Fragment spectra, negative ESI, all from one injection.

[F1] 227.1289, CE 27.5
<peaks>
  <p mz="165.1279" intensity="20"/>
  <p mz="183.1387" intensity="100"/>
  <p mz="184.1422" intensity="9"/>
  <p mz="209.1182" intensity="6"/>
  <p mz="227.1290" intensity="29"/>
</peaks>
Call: Composition C12H19O4-; not identified further. Confidence 1.00.
Peaks:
m/z 227.1290 precursor
m/z 209.1182 C12H17O3- (loss of H2O)
m/z 183.1387 C11H19O2- (loss of CO2)
m/z 165.1279 C11H17O- (loss of CH2O3)

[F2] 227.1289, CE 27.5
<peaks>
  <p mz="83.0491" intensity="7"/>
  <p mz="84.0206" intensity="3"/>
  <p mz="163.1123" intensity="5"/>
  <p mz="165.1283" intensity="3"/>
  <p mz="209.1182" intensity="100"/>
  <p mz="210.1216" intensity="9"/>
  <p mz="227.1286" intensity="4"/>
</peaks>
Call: Composition C12H19O4-; not identified further. Confidence 1.00.
Peaks:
m/z 227.1286 precursor
m/z 209.1182 C12H17O3- (loss of H2O)
m/z 163.1123 C11H15O- (loss of CH2O2 + H2O)

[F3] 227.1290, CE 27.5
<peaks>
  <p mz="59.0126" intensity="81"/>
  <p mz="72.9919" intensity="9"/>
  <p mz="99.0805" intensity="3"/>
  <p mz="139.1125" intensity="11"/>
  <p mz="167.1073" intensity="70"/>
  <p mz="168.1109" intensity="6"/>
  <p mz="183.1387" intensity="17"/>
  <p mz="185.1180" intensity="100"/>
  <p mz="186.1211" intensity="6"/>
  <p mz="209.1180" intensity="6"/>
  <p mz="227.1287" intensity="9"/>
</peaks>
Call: Composition C12H19O4-; not identified further. Confidence 0.99.
Peaks:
m/z 227.1287 precursor
m/z 209.1180 C12H17O3- (loss of H2O)
m/z 185.1180 C10H17O3- (loss of C2H2O)
m/z 183.1387 C11H19O2- (loss of CO2)
m/z 167.1073 C10H15O2- (loss of C2H4O2)
m/z 139.1125 C9H15O- (loss of C3H4O3)

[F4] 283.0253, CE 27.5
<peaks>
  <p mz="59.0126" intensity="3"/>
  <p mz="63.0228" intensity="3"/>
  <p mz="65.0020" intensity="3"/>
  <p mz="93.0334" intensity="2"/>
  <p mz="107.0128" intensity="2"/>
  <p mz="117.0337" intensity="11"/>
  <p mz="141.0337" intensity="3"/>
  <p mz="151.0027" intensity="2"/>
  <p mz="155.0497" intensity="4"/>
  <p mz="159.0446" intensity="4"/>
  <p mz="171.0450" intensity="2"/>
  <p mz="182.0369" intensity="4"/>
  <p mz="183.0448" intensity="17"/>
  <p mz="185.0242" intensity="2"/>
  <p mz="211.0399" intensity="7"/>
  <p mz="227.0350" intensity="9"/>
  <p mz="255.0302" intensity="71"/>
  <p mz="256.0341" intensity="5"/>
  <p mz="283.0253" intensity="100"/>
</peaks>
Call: Ion C15H7O6-, likely [M-H]- of C15H8O6; structure open. Confidence 0.99.
Peaks:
m/z 283.0253 precursor
m/z 227.0350 C13H7O4- (loss of C2O2)
m/z 211.0399 C13H7O3- (loss of C2O3)
m/z 183.0448 C12H7O2- (loss of C3O4)
Candidates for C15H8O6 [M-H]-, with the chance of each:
Lupinalbin A, O=c1c2c(O)cc(O)cc2oc2oc3cc(O)ccc3c12, p=5%
1,3,7-trihydroxy-[1]benzofuro[3,2-b]chromen-11-one, O=c1c2oc3ccc(O)cc3c2oc2cc(O)cc(O)c12, p=4%
O=c1c(O)c(-c2ccc(O)cc2)oc2c3c(cc(O)c12)O3 (in silico), p=3%
something else, p=88%

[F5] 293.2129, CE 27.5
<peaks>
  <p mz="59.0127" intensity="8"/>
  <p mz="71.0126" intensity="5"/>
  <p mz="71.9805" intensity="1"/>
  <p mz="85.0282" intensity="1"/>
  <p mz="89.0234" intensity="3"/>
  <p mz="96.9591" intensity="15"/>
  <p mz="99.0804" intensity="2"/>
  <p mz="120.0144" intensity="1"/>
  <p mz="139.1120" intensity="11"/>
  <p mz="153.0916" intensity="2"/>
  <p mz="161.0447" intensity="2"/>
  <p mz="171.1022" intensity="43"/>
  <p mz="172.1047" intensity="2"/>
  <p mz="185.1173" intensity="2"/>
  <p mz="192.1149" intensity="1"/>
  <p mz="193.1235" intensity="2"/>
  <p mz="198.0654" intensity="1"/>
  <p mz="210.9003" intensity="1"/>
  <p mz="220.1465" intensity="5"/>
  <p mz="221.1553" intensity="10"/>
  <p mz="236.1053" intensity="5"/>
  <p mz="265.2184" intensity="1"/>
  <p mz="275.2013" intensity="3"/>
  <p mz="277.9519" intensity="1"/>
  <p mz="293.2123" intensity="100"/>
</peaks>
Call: Composition C18H29O3-; not identified further. Confidence 1.00.
Peaks:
m/z 293.2123 precursor
m/z 275.2013 C18H27O2- (loss of H2O)
m/z 221.1553 C14H21O2- (loss of C4H8O)
m/z 220.1465 C14H20O2-•
m/z 193.1235 C12H17O2- (loss of C6H12O)
m/z 171.1022 C9H15O3- (loss of C9H14)

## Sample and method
Organism listed for the study: Solidago canadensis
Acquired on: Q Exactive
Dataset: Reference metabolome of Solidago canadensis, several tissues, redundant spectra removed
